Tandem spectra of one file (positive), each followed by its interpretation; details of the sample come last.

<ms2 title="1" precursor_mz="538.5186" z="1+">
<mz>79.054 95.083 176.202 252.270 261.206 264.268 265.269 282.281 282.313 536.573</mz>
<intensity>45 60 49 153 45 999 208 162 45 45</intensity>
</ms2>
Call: Assigned ions: 264.268 C18H34N+, 252.270 C17H34N+, 79.054 C6H7+. [M+H]+ of Cer 18:1;O2/16:0, C34H67NO3 (rule-based lipid annotation). tR 8.6 min.

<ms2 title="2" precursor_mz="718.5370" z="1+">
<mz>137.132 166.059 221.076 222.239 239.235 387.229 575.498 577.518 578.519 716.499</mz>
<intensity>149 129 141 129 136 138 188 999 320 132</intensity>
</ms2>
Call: Ion formula C39H77NO8P+; adduct and structure open. Likely class: Glycerophospholipids. tR 11.3 min.

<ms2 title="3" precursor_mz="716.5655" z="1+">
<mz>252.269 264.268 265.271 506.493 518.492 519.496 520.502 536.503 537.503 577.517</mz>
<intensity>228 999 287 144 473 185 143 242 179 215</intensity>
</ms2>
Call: Tentative: HexCer 34:1;O3 (C40H77NO9, [M+H]+). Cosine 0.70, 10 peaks. tR 10.9 min.

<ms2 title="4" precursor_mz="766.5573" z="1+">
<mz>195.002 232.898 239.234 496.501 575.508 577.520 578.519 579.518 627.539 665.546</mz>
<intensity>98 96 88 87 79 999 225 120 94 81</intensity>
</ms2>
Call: [M+NH4]+ of PG 34:1, C40H77O10P (rule-based lipid annotation). Sum composition; the individual chains are not resolved. tR 13.2 min.

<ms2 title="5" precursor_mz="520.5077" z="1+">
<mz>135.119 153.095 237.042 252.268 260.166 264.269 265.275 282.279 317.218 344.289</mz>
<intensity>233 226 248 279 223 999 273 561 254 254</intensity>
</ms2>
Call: Level 3: Cer 18:1;O2/16:0 | C34H67NO3 | [M+H-H2O]+. tR 9.6 min.

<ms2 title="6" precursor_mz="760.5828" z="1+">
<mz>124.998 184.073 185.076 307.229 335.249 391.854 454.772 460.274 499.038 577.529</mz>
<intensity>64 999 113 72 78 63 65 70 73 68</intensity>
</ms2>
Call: PC 34:1, C42H82NO8P, [M+H]+; phosphatidylcholine by its class-specific fragments. Only the total of carbons and double bonds is known. tR 8.1 min.

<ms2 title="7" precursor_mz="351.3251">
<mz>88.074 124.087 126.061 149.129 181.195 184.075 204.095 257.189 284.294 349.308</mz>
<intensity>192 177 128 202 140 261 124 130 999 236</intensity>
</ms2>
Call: No confident match or formula. tR 10.5 min.

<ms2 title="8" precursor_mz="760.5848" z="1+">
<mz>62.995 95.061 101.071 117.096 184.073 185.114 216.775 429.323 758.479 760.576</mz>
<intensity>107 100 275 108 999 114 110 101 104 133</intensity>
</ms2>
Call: [M+H]+ of PC 34:1, C42H82NO8P (rule-based lipid annotation). tR 11.8 min.

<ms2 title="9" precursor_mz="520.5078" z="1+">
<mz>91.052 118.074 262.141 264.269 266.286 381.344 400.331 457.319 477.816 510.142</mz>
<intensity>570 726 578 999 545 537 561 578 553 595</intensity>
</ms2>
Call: Cer 18:1;O2/16:0, C34H67NO3, [M+H-H2O]+; ceramide by its class-specific fragments. tR 8.8 min.

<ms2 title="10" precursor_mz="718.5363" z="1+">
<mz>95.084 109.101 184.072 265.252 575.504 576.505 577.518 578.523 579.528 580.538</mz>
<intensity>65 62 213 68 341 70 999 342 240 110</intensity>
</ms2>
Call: Ion formula C39H77NO8P+; adduct and structure open. Likely class: Glycerophospholipids. tR 10.3 min.

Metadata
Organism or sample type: Pseudomonas aeruginosa
MS platform: maXis
Study design: Pseudomonas aeruginosa strains were grown as cultures with or without bicarbonate, and the agar medium was sampled at positions through its depth and width (3D sectioning) for metabolomics. The design compares several strains (PAO1, PA14, and two cystic fibrosis isolates) with and without bicarbonate, along with medium controls.
Treatment: bicarbonate
Strain: PA14
Title: Bicarbonate and Pseudomonas 3D
